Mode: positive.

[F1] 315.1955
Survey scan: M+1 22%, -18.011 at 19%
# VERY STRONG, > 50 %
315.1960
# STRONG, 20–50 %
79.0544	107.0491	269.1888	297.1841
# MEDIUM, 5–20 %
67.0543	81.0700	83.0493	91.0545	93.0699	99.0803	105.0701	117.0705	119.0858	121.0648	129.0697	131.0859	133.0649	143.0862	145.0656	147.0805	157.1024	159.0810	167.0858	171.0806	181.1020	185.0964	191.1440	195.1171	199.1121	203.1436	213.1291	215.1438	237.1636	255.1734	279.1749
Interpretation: The ion is C20H27O3+. RT = 762 s CE 32.
Peaks: 67.0543 = C5H7+ | 79.0544 = C6H7+ | 81.0700 = C6H9+ | 83.0493 = C5H7O+ | 91.0545 = C7H7+ | 93.0699 = C7H9+ | 99.0803 = C6H11O+ | 105.0701 = C8H9+ | 107.0491 = C7H7O+ | 117.0705 = C9H9+ | 119.0858 = C9H11+ | 121.0648 = C8H9O+ | 129.0697 = C10H9+ | 131.0859 = C10H11+ | 133.0649 = C9H9O+ | 143.0862 = C11H11+ | 145.0656 = C10H9O+ | 147.0805 = C10H11O+ | 159.0810 = C11H11O+ | 167.0858 = C13H11+ | 171.0806 = C12H11O+ | 181.1020 = C14H13+ | 185.0964 = C13H13O+ | 191.1440 = C13H19O+ | 195.1171 = C15H15+ | 199.1121 = C14H15O+ | 203.1436 = C14H19O+ | 215.1438 = C15H19O+ | 237.1636 = C18H21+ | 279.1749 = C20H23O+ | 297.1841 = C20H25O2+ | 315.1960 = C20H27O3+ precursor
Chance of each structure for C20H28O4 [M+H-H2O]+: CCCCCC(=O)C=CC1C=CC(=O)C1CC=CCCCC(=O)O: 24% | CCCCCC(O)C=CC1C(=O)C=CC1CC=CCC=CC(=O)O: 10% | none of these: 66%

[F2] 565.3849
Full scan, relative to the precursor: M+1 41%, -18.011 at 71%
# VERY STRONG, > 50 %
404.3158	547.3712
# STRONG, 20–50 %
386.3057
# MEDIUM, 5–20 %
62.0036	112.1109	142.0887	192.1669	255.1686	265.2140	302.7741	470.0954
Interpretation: Unassigned. RT = 763 s CE 32.

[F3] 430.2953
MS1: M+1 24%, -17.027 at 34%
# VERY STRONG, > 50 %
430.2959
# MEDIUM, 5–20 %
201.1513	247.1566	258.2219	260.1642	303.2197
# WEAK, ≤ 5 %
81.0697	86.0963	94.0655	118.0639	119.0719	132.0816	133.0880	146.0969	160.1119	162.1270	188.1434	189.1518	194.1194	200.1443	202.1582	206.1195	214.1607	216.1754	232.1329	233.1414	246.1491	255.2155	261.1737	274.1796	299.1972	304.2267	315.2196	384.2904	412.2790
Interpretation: The ion is C26H40NO4+. RT = 763 s CE 32.
Peaks: 81.0697 = C6H9+ | 86.0963 = C5H12N+ | 94.0655 = C6H8N+ | 132.0816 = C9H10N+ | 146.0969 = C10H12N+ | 160.1119 = C11H14N+ | 162.1270 = C11H16N+ | 188.1434 = C13H18N+ | 189.1518 = C13H19N+• | 200.1443 = C14H18N+ | 201.1513 = C14H19N+• | 202.1582 = C14H20N+ | 216.1754 = C15H22N+ | 232.1329 = C14H18NO2+ | 233.1414 = C14H19NO2+• | 246.1491 = C15H20NO2+ | 247.1566 = C15H21NO2+• | 258.2219 = C18H28N+ | 260.1642 = C16H22NO2+ | 274.1796 = C17H24NO2+ | 303.2197 = C19H29NO2+• | 304.2267 = C19H30NO2+ | 384.2904 = C25H38NO2+ | 430.2959 = C26H40NO4+ precursor

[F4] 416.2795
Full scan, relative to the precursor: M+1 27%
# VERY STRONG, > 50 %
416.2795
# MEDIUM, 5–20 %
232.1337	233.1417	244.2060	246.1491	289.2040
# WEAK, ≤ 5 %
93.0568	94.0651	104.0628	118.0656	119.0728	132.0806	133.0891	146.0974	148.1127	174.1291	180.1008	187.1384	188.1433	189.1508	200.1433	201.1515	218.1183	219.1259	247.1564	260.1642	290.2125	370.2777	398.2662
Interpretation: The ion is C25H38NO4+. RT = 764 s CE 32.
Peaks: 94.0651 = C6H8N+ | 118.0656 = C8H8N+ | 119.0728 = C8H9N+• | 132.0806 = C9H10N+ | 146.0974 = C10H12N+ | 148.1127 = C10H14N+ | 188.1433 = C13H18N+ | 189.1508 = C13H19N+• | 200.1433 = C14H18N+ | 201.1515 = C14H19N+• | 218.1183 = C13H16NO2+ | 219.1259 = C13H17NO2+• | 232.1337 = C14H18NO2+ | 233.1417 = C14H19NO2+• | 244.2060 = C17H26N+ | 246.1491 = C15H20NO2+ | 260.1642 = C16H22NO2+ | 289.2040 = C18H27NO2+• | 290.2125 = C18H28NO2+ | 416.2795 = C25H38NO4+ precursor

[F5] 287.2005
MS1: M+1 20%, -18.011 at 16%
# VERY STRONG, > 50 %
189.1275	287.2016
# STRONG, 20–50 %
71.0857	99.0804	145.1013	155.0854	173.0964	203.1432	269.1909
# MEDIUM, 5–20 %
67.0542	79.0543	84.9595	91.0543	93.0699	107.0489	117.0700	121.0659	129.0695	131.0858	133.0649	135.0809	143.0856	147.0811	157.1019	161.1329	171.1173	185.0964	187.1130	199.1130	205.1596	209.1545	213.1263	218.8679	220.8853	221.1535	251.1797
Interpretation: The ion is C19H27O2+. RT = 765 s CE 32.
Peaks: 67.0542 = C5H7+ | 71.0857 = C5H11+ | 79.0543 = C6H7+ | 91.0543 = C7H7+ | 93.0699 = C7H9+ | 99.0804 = C6H11O+ | 107.0489 = C7H7O+ | 117.0700 = C9H9+ | 121.0659 = C8H9O+ | 129.0695 = C10H9+ | 131.0858 = C10H11+ | 133.0649 = C9H9O+ | 135.0809 = C9H11O+ | 143.0856 = C11H11+ | 145.1013 = C11H13+ | 147.0811 = C10H11O+ | 155.0854 = C12H11+ | 157.1019 = C12H13+ | 161.1329 = C12H17+ | 171.1173 = C13H15+ | 173.0964 = C12H13O+ | 185.0964 = C13H13O+ | 189.1275 = C13H17O+ | 203.1432 = C14H19O+ | 205.1596 = C14H21O+ | 209.1545 = C13H21O2+ | 221.1535 = C14H21O2+ | 251.1797 = C19H23+ | 269.1909 = C19H25O+ | 287.2016 = C19H27O2+ precursor

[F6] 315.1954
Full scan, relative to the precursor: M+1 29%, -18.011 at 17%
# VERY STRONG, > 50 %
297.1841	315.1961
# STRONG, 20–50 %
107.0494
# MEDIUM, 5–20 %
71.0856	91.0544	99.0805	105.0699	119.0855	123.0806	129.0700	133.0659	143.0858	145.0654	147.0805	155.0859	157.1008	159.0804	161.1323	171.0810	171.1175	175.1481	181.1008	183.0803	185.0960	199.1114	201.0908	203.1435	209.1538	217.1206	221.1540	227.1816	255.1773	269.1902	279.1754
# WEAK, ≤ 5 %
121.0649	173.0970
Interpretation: The ion is C20H27O3+. RT = 766 s CE 32.
Peaks: 71.0856 = C5H11+ | 91.0544 = C7H7+ | 99.0805 = C6H11O+ | 105.0699 = C8H9+ | 107.0494 = C7H7O+ | 119.0855 = C9H11+ | 121.0649 = C8H9O+ | 123.0806 = C8H11O+ | 129.0700 = C10H9+ | 143.0858 = C11H11+ | 145.0654 = C10H9O+ | 147.0805 = C10H11O+ | 155.0859 = C12H11+ | 157.1008 = C12H13+ | 159.0804 = C11H11O+ | 161.1323 = C12H17+ | 171.0810 = C12H11O+ | 171.1175 = C13H15+ | 173.0970 = C12H13O+ | 175.1481 = C13H19+ | 181.1008 = C14H13+ | 183.0803 = C13H11O+ | 185.0960 = C13H13O+ | 199.1114 = C14H15O+ | 201.0908 = C13H13O2+ | 203.1435 = C14H19O+ | 209.1538 = C13H21O2+ | 221.1540 = C14H21O2+ | 269.1902 = C19H25O+ | 279.1754 = C20H23O+ | 297.1841 = C20H25O2+ | 315.1961 = C20H27O3+ precursor

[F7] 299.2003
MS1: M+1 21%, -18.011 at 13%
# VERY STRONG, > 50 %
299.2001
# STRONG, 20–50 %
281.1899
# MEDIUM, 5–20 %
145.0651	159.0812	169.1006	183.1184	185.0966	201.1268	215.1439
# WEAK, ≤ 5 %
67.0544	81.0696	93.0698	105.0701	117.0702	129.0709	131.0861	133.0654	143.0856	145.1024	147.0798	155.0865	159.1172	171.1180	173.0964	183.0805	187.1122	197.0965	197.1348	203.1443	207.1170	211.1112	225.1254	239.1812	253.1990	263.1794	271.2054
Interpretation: The ion is C20H27O2+. Possibly formed in the source. RT = 766 s CE 32.
Peaks: 67.0544 = C5H7+ | 81.0696 = C6H9+ | 93.0698 = C7H9+ | 105.0701 = C8H9+ | 117.0702 = C9H9+ | 129.0709 = C10H9+ | 131.0861 = C10H11+ | 133.0654 = C9H9O+ | 143.0856 = C11H11+ | 145.0651 = C10H9O+ | 147.0798 = C10H11O+ | 155.0865 = C12H11+ | 159.0812 = C11H11O+ | 159.1172 = C12H15+ | 169.1006 = C13H13+ | 173.0964 = C12H13O+ | 183.0805 = C13H11O+ | 185.0966 = C13H13O+ | 187.1122 = C13H15O+ | 197.0965 = C14H13O+ | 201.1268 = C14H17O+ | 211.1112 = C15H15O+ | 215.1439 = C15H19O+ | 263.1794 = C20H23+ | 271.2054 = C19H27O+ | 281.1899 = C20H25O+ | 299.2001 = C20H27O2+ precursor

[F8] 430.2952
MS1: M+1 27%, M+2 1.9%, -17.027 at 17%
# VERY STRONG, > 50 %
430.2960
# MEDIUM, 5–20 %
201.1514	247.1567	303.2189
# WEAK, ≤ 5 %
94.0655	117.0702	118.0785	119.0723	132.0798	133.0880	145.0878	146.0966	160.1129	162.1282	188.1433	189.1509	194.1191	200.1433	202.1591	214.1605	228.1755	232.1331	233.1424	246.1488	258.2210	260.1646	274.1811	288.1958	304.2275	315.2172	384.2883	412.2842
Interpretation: The ion is C26H40NO4+. RT = 768 s CE 32.
Peaks: 94.0655 = C6H8N+ | 117.0702 = C9H9+ | 146.0966 = C10H12N+ | 188.1433 = C13H18N+ | 189.1509 = C13H19N+• | 200.1433 = C14H18N+ | 201.1514 = C14H19N+• | 202.1591 = C14H20N+ | 232.1331 = C14H18NO2+ | 246.1488 = C15H20NO2+ | 247.1567 = C15H21NO2+• | 258.2210 = C18H28N+ | 260.1646 = C16H22NO2+ | 274.1811 = C17H24NO2+ | 303.2189 = C19H29NO2+• | 304.2275 = C19H30NO2+ | 412.2842 = C26H38NO3+ | 430.2960 = C26H40NO4+ precursor

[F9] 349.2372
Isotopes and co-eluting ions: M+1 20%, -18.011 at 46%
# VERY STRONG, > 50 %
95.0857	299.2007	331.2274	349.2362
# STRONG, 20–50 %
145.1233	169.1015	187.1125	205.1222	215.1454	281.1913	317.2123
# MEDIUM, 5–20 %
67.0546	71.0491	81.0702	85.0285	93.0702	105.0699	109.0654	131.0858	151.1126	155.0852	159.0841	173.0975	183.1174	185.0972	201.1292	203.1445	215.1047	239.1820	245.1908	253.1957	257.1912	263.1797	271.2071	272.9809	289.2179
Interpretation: The ion is C21H33O4+. RT = 768 s CE 32.
Peaks: 67.0546 = C5H7+ | 71.0491 = C4H7O+ | 81.0702 = C6H9+ | 85.0285 = C4H5O2+ | 93.0702 = C7H9+ | 95.0857 = C7H11+ | 105.0699 = C8H9+ | 109.0654 = C7H9O+ | 131.0858 = C10H11+ | 145.1233 = C8H17O2+ | 151.1126 = C10H15O+ | 155.0852 = C12H11+ | 169.1015 = C13H13+ | 183.1174 = C14H15+ | 185.0972 = C13H13O+ | 187.1125 = C13H15O+ | 205.1222 = C13H17O2+ | 245.1908 = C17H25O+ | 253.1957 = C19H25+ | 263.1797 = C20H23+ | 299.2007 = C20H27O2+ | 317.2123 = C20H29O3+ | 331.2274 = C21H31O3+ | 349.2362 = C21H33O4+ precursor

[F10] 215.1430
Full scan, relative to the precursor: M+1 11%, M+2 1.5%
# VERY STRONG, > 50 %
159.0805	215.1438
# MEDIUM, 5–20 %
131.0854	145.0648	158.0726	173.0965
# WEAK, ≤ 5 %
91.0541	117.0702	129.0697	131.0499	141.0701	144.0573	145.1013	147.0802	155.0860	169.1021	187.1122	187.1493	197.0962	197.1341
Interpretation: The ion is C15H19O+. Possibly formed in the source. RT = 769 s CE 32.
Peaks: 117.0702 = C9H9+ | 131.0499 = C9H7O+ | 131.0854 = C10H11+ | 145.0648 = C10H9O+ | 158.0726 = C11H10O+• | 159.0805 = C11H11O+ | 173.0965 = C12H13O+ | 215.1438 = C15H19O+ precursor

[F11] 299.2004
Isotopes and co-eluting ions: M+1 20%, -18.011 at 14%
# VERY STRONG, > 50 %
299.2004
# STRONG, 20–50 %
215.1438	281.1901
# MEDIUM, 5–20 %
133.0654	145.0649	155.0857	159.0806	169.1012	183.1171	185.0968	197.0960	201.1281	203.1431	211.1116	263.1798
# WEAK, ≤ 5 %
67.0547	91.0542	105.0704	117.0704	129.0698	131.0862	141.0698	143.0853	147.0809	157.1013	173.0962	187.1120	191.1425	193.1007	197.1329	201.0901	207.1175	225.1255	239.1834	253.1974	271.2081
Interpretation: The ion is C20H27O2+. Possibly formed in the source. RT = 771 s CE 32.
Peaks: 67.0547 = C5H7+ | 91.0542 = C7H7+ | 105.0704 = C8H9+ | 117.0704 = C9H9+ | 129.0698 = C10H9+ | 131.0862 = C10H11+ | 133.0654 = C9H9O+ | 141.0698 = C11H9+ | 143.0853 = C11H11+ | 145.0649 = C10H9O+ | 147.0809 = C10H11O+ | 155.0857 = C12H11+ | 157.1013 = C12H13+ | 159.0806 = C11H11O+ | 169.1012 = C13H13+ | 173.0962 = C12H13O+ | 183.1171 = C14H15+ | 185.0968 = C13H13O+ | 187.1120 = C13H15O+ | 191.1425 = C13H19O+ | 197.0960 = C14H13O+ | 197.1329 = C15H17+ | 201.0901 = C13H13O2+ | 201.1281 = C14H17O+ | 203.1431 = C14H19O+ | 211.1116 = C15H15O+ | 215.1438 = C15H19O+ | 263.1798 = C20H23+ | 281.1901 = C20H25O+ | 299.2004 = C20H27O2+ precursor

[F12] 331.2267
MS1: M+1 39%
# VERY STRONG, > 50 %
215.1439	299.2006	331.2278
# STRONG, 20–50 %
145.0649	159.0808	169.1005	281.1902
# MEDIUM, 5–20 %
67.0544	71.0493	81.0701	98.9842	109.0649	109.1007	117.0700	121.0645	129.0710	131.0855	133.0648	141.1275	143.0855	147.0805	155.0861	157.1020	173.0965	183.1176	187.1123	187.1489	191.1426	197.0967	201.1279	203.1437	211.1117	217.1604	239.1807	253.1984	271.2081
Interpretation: The ion is C21H31O3+. RT = 775 s CE 32.
Peaks: 67.0544 = C5H7+ | 71.0493 = C4H7O+ | 81.0701 = C6H9+ | 109.0649 = C7H9O+ | 109.1007 = C8H13+ | 117.0700 = C9H9+ | 121.0645 = C8H9O+ | 131.0855 = C10H11+ | 133.0648 = C9H9O+ | 141.1275 = C9H17O+ | 143.0855 = C11H11+ | 145.0649 = C10H9O+ | 147.0805 = C10H11O+ | 155.0861 = C12H11+ | 157.1020 = C12H13+ | 159.0808 = C11H11O+ | 169.1005 = C13H13+ | 173.0965 = C12H13O+ | 183.1176 = C14H15+ | 187.1123 = C13H15O+ | 187.1489 = C14H19+ | 191.1426 = C13H19O+ | 201.1279 = C14H17O+ | 203.1437 = C14H19O+ | 215.1439 = C15H19O+ | 281.1902 = C20H25O+ | 299.2006 = C20H27O2+ | 331.2278 = C21H31O3+ precursor

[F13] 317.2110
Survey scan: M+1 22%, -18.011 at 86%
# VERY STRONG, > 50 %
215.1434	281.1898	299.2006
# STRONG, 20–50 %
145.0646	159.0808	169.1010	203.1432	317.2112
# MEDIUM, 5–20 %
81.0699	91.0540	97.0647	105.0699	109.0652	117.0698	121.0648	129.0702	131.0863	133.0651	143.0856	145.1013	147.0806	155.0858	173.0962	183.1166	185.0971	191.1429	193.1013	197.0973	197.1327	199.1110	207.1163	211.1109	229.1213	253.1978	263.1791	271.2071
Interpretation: The ion is C20H29O3+. Possibly formed in the source. RT = 775 s CE 32.
Peaks: 81.0699 = C6H9+ | 91.0540 = C7H7+ | 97.0647 = C6H9O+ | 105.0699 = C8H9+ | 109.0652 = C7H9O+ | 117.0698 = C9H9+ | 121.0648 = C8H9O+ | 129.0702 = C10H9+ | 131.0863 = C10H11+ | 133.0651 = C9H9O+ | 143.0856 = C11H11+ | 145.0646 = C10H9O+ | 145.1013 = C11H13+ | 147.0806 = C10H11O+ | 155.0858 = C12H11+ | 159.0808 = C11H11O+ | 169.1010 = C13H13+ | 173.0962 = C12H13O+ | 183.1166 = C14H15+ | 185.0971 = C13H13O+ | 191.1429 = C13H19O+ | 197.1327 = C15H17+ | 199.1110 = C14H15O+ | 203.1432 = C14H19O+ | 215.1434 = C15H19O+ | 263.1791 = C20H23+ | 281.1898 = C20H25O+ | 299.2006 = C20H27O2+ | 317.2112 = C20H29O3+ precursor

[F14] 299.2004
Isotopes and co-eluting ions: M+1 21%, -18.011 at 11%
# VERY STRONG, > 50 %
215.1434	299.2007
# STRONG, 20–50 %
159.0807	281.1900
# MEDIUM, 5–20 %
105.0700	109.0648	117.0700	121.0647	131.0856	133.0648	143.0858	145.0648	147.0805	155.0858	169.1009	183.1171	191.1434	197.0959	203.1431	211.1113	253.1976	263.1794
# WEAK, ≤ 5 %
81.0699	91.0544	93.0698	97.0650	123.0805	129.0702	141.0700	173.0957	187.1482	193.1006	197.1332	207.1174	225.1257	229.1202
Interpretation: The ion is C20H27O2+. Possibly formed in the source. RT = 775 s CE 32.
Peaks: 81.0699 = C6H9+ | 91.0544 = C7H7+ | 93.0698 = C7H9+ | 97.0650 = C6H9O+ | 105.0700 = C8H9+ | 109.0648 = C7H9O+ | 117.0700 = C9H9+ | 121.0647 = C8H9O+ | 123.0805 = C8H11O+ | 129.0702 = C10H9+ | 131.0856 = C10H11+ | 133.0648 = C9H9O+ | 141.0700 = C11H9+ | 143.0858 = C11H11+ | 145.0648 = C10H9O+ | 147.0805 = C10H11O+ | 155.0858 = C12H11+ | 159.0807 = C11H11O+ | 169.1009 = C13H13+ | 173.0957 = C12H13O+ | 183.1171 = C14H15+ | 187.1482 = C14H19+ | 191.1434 = C13H19O+ | 197.0959 = C14H13O+ | 197.1332 = C15H17+ | 203.1431 = C14H19O+ | 211.1113 = C15H15O+ | 215.1434 = C15H19O+ | 263.1794 = C20H23+ | 281.1900 = C20H25O+ | 299.2007 = C20H27O2+ precursor

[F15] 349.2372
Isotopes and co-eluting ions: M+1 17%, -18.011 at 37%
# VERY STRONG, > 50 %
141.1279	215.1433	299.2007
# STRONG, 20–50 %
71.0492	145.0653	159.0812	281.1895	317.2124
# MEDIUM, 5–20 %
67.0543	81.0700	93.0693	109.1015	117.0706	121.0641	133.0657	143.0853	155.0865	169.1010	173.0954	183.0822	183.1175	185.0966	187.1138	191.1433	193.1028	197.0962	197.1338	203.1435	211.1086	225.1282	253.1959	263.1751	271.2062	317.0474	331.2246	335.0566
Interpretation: The ion is C21H33O4+. RT = 776 s CE 32.
Peaks: 67.0543 = C5H7+ | 71.0492 = C4H7O+ | 81.0700 = C6H9+ | 93.0693 = C7H9+ | 109.1015 = C8H13+ | 117.0706 = C9H9+ | 121.0641 = C8H9O+ | 133.0657 = C9H9O+ | 141.1279 = C9H17O+ | 143.0853 = C11H11+ | 145.0653 = C10H9O+ | 155.0865 = C12H11+ | 159.0812 = C11H11O+ | 169.1010 = C13H13+ | 173.0954 = C12H13O+ | 183.1175 = C14H15+ | 185.0966 = C13H13O+ | 191.1433 = C13H19O+ | 203.1435 = C14H19O+ | 215.1433 = C15H19O+ | 253.1959 = C19H25+ | 271.2062 = C19H27O+ | 281.1895 = C20H25O+ | 299.2007 = C20H27O2+ | 317.2124 = C20H29O3+

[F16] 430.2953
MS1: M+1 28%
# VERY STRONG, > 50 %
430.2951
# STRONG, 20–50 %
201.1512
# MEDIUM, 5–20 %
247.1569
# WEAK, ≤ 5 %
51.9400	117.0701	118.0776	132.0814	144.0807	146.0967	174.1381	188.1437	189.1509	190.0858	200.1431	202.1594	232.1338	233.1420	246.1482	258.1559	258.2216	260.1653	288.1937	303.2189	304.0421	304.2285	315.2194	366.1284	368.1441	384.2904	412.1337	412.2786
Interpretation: The ion is C26H40NO4+. RT = 776 s CE 32.
Peaks: 117.0701 = C9H9+ | 201.1512 = C14H19N+• | 232.1338 = C14H18NO2+ | 246.1482 = C15H20NO2+ | 247.1569 = C15H21NO2+• | 258.2216 = C18H28N+ | 260.1653 = C16H22NO2+ | 303.2189 = C19H29NO2+• | 304.2285 = C19H30NO2+ | 384.2904 = C25H38NO2+ | 430.2951 = C26H40NO4+ precursor

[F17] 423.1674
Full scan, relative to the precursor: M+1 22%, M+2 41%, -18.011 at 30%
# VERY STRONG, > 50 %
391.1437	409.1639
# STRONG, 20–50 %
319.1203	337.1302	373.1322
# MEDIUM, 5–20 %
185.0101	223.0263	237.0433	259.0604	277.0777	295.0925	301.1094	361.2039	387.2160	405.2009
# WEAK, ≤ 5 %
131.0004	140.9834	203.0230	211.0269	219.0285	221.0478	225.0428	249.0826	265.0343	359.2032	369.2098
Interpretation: Not annotated. RT = 778 s CE 32.

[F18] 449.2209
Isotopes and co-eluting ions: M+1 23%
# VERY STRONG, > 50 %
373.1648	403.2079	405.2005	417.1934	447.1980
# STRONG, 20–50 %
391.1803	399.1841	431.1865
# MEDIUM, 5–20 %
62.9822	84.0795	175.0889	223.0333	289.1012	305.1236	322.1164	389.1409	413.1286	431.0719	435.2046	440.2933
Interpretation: No annotation. RT = 779 s CE 32.

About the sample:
Sample origin: Homo sapiens
Acquired on: Thermo Q Exactive HF-X Orbitrap
Sample: clinical group: normal semen quality; birth outcome: Live birth; material: seminal plasma; seminal quality: NSQ; chromatography: Reversed phase; Acquity UPLC HSS T3 C18 (100 x 2.1mm, 1.8um)
Project: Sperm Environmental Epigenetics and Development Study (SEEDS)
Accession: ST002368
